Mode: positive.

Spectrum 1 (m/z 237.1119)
(57.070,28) <C4H9+>
(111.044,35) <C6H7O2+>
(153.055,34) <C8H9O3+ loss of C5H8O>
(163.112,5) <C11H15O+ loss of C2H2O3>
(177.088,5)
(181.050,20) <C9H9O4+ loss of C4H8>
(181.123,10) <C11H17O2+ loss of C2O2>
(191.107,20) <C12H15O2+ loss of CH2O2>
(209.118,100) <C12H17O3+ loss of CO>
(237.113,23) <C13H17O4+ (precursor)>
Annotation?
The ion is C13H17O4+. Confidence 0.99. Retention time: 361 s.

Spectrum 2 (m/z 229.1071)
(59.050,83) <C3H7O+>
(81.034,42) <C5H5O+>
(95.049,17) <C6H7O+>
(97.028,13) <C5H5O2+>
(103.075,44) <C5H11O2+>
(109.028,65) <C6H5O2+>
(125.060,16) <C7H9O2+>
(141.055,100) <C7H9O3+ loss of C4H8O2>
(171.065,32) <C8H11O4+ loss of C3H6O>
(229.106,74) <C11H17O5+ (precursor)>
Annotation?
The ion is C11H17O5+. Confidence 0.96. Retention time: 330 s.

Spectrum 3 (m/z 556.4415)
(57.070,23) <C4H9+>
(59.050,100) <C3H7O+>
(89.060,20) <C4H9O2+>
(110.933,5)
(115.112,11) <C7H15O+>
(117.091,11) <C6H13O2+>
(155.070,9) <C8H11O3+>
(173.154,11) <C10H21O2+>
(371.769,6)
(544.059,5)
Identity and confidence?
Ion C28H62NO9+, likely [M+NH4]+ of C28H58O9; structure open. Class: Organooxygen compounds. Confidence 0.95. Retention time: 403 s.
Candidates for C28H58O9 [M+NH4]+, with the chance of each: CCCCOCC(C)OCC(C)OCC(C)OCC(C)OCC(C)OCC(C)OCC(C)OCC(C)O, p=49%; CCCCOC(C)COC(C)COC(C)COC(C)COC(C)COC(C)COC(C)COC(C)CO, p=8%; something else, p=43%

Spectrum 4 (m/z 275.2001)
(67.055,14) <C5H7+>
(91.054,18) <C7H7+>
(105.070,24) <C8H9+>
(107.049,16) <C7H7O+>
(107.085,20) <C8H11+>
(119.085,22) <C9H11+>
(133.101,17) <C10H13+>
(147.117,21) <C11H15+>
(149.096,18) <C10H13O+>
(275.200,100) <C18H27O2+ (precursor)>
Best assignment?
The ion is C18H27O2+. Class: Fatty Acyls. Confidence 1.00. Retention time: 312 s.

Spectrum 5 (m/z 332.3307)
(57.070,6) <C4H9+>
(58.066,22) <C3H8N+>
(91.054,59) <C7H7+>
(185.807,5)
(240.268,28) <C16H34N+ loss of C7H8>
(332.331,100) <C23H42N+ (precursor)>
Annotation?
The ion is C23H42N+. Confidence 1.00. Retention time: 421 s.

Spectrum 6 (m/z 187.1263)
(83.086,14) <C6H11+>
(84.950,6)
(88.022,100) <C3H6NS+ loss of C6H13N>
(105.048,6) <C3H9N2S+ loss of C6H10>
(111.916,6)
(187.125,46) <C9H19N2S+ (precursor)>
Best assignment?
Ion C9H19N2S+, likely [M+H]+ of C9H18N2S; structure open. Confidence 0.93. Retention time: 566 s.
Candidates for C9H18N2S [M+H]+, with the chance of each: 3-cyclohexyl-1,1-dimethylthiourea, CN(C)C(=S)NC1CCCCC1, p=11%; CSCC(N)=NC1CCCCC1 (in silico), p=10%; 3-butyl-2,3,6,7-tetrahydro-1,4-thiazepin-5-amine, CCCCC1CSCCC(N)=N1, p=3%; something else, p=76%

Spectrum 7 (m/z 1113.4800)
(81.034,6) <C5H5O+>
(85.028,5) <C4H5O2+>
(99.044,16) <C5H7O2+>
(109.029,6) <C6H5O2+>
(111.044,10) <C6H7O2+>
(141.055,18) <C7H9O3+>
(155.070,100) <C8H11O3+>
(159.065,5) <C7H11O4+>
(173.081,6) <C8H13O4+>
(191.091,4) <C8H15O5+>
Identity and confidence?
The ion is C46H81O30+. Another ion of the same compound would help confirm this. Confidence 0.92. Retention time: 292 s.

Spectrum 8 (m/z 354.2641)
(57.070,22) <C4H9+>
(71.086,20) <C5H11+>
(165.091,19) <C10H13O2+>
(182.118,100) <C10H16NO2+>
(183.102,18) <C10H15O3+>
(200.128,95) <C10H18NO3+>
(224.129,30) <C12H18NO3+>
(242.139,26) <C12H20NO4+>
(312.253,63) <C18H34NO3+ loss of C2H2O>
(354.262,25) <C20H36NO4+ (precursor)>
What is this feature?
The ion is C20H36NO4+. Confidence 1.00. Retention time: 383 s.

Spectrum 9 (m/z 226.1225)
(68.952,1)
(71.049,2)
(91.054,100) <C7H7+>
(92.058,2)
(148.076,8) <C9H10NO+ loss of C6H6>
(181.101,11) <C14H13+ loss of CH3NO>
(207.172,2)
(226.124,14) <C15H16NO+ (precursor)>
Annotation?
The ion is C15H16NO+. Confidence 1.00. Retention time: 303 s.

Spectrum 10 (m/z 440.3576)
(57.070,39) <C4H9+>
(59.050,63) <C3H7O+>
(71.086,60) <C5H11+>
(85.101,81) <C6H13+>
(89.060,100) <C4H9O2+>
(133.086,74) <C6H13O3+>
(177.112,17) <C8H17O4+>
(256.180,8)
(283.176,9) <C12H27O7+>
(423.332,15) <C22H47O7+ loss of NH3>
What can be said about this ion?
Ion C22H50NO7+, likely [M+NH4]+ of C22H46O7; structure open. Class: Organooxygen compounds. Confidence 0.98. Retention time: 358 s.
Candidates for C22H46O7 [M+NH4]+, with the chance of each: CCCCCCCCCCOCCOCCOCCOCCOCCOCCO, p=44%; CC(C)CCCCCCCOCCOCCOCCOCCOCCOCCO, p=7%; something else, p=49%

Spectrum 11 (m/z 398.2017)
(81.034,40) <C5H5O+>
(87.044,16) <C4H7O2+>
(95.049,20) <C6H7O+>
(99.044,43) <C5H7O2+>
(109.029,17) <C6H5O2+>
(111.044,17) <C6H7O2+>
(127.075,16) <C7H11O2+>
(141.055,32) <C7H9O3+>
(155.070,100) <C8H11O3+>
(173.081,31) <C8H13O4+>
Best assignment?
Ion C16H32NO10+, likely [M+NH4]+ of C16H28O10; structure open. Confidence 0.82. Retention time: 287 s.

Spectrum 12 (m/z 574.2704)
(81.034,12) <C5H5O+>
(85.028,11) <C4H5O2+>
(95.049,12) <C6H7O+>
(99.044,25) <C5H7O2+>
(111.044,9) <C6H7O2+>
(125.060,10) <C7H9O2+>
(141.055,21) <C7H9O3+>
(155.070,100) <C8H11O3+>
(159.066,13) <C7H11O4+>
(173.081,16) <C8H13O4+>
What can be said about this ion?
Ion C23H44NO15+, likely [M+NH4]+ of C23H40O15; structure open. Confidence 0.81. Retention time: 317 s.

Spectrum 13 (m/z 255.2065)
(57.070,10) <C4H9+>
(84.081,27) <C5H10N+>
(84.960,13)
(129.102,100) <C6H13N2O+>
(158.928,8)
(176.939,4)
(204.934,4)
(232.928,21)
(237.197,3)
(250.939,11)
What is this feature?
The ion is C14H27N2O2+. Class: Carboxylic acids and derivatives. Confidence 0.99. Retention time: 274 s.

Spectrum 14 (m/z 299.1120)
(69.034,23) <C4H5O+>
(71.050,33) <C4H7O+>
(81.034,100) <C5H5O+>
(95.049,25) <C6H7O+>
(99.044,29) <C5H7O2+>
(109.029,88) <C6H5O2+>
(111.044,46) <C6H7O2+>
(113.060,27) <C6H9O2+>
(141.055,57) <C7H9O3+>
(299.113,21) <C14H19O7+ (precursor)>
What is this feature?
Best ion formula, uncertain: C14H19O7+. Confidence 0.56. Retention time: 336 s.

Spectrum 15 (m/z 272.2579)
(57.070,3)
(84.960,5)
(86.060,8) <C4H8NO+>
(100.076,17) <C5H10NO+>
(174.900,2)
(192.911,7)
(248.900,6)
(254.248,100) <C16H32NO+ loss of H2O>
(255.251,10)
(272.258,39) <C16H34NO2+ (precursor)>
What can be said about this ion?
Ion C16H34NO2+, likely [M+H]+ of C16H33NO2; structure open. Confidence 0.80. Retention time: 310 s.
Candidates for C16H33NO2 [M+H]+, with the chance of each: CCCCCCCCCCCCN1CCOC(O)C1 (in silico), p=11%; something else, p=89%

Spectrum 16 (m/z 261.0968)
(59.050,100) <C3H7O+>
(71.013,24) <C3H3O2+>
(81.034,33) <C5H5O+>
(85.028,23) <C4H5O2+>
(103.075,34) <C5H11O2+>
(109.028,44) <C6H5O2+>
(111.044,29) <C6H7O2+>
(127.039,29) <C6H7O3+>
(141.055,60) <C7H9O3+>
(185.081,30) <C9H13O4+ loss of C2H4O3>
What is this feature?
The ion is C11H17O7+. Confidence 0.99. Retention time: 293 s.

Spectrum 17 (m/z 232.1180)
(68.050,31) <C4H6N+>
(96.044,100) <C5H6NO+>
(99.044,39) <C5H7O2+>
(126.055,69) <C6H8NO2+>
(127.075,41) <C7H11O2+>
(140.071,86) <C7H10NO2+ loss of C3H8O3>
(141.054,36) <C7H9O3+ loss of C3H9NO2>
(168.066,55) <C8H10NO3+ loss of C2H8O2>
(173.081,41) <C8H13O4+ loss of C2H5NO>
(232.118,55) <C10H18NO5+ (precursor)>
What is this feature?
Best ion formula, uncertain: C10H18NO5+. Confidence 0.81. Retention time: 290 s.

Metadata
Organism or sample type: Homo sapiens
Mass spectrometer: Q Exactive
Time: waking
Extract: 80% methanol
Material: saliva
Project: SEED - Saliva Dataset
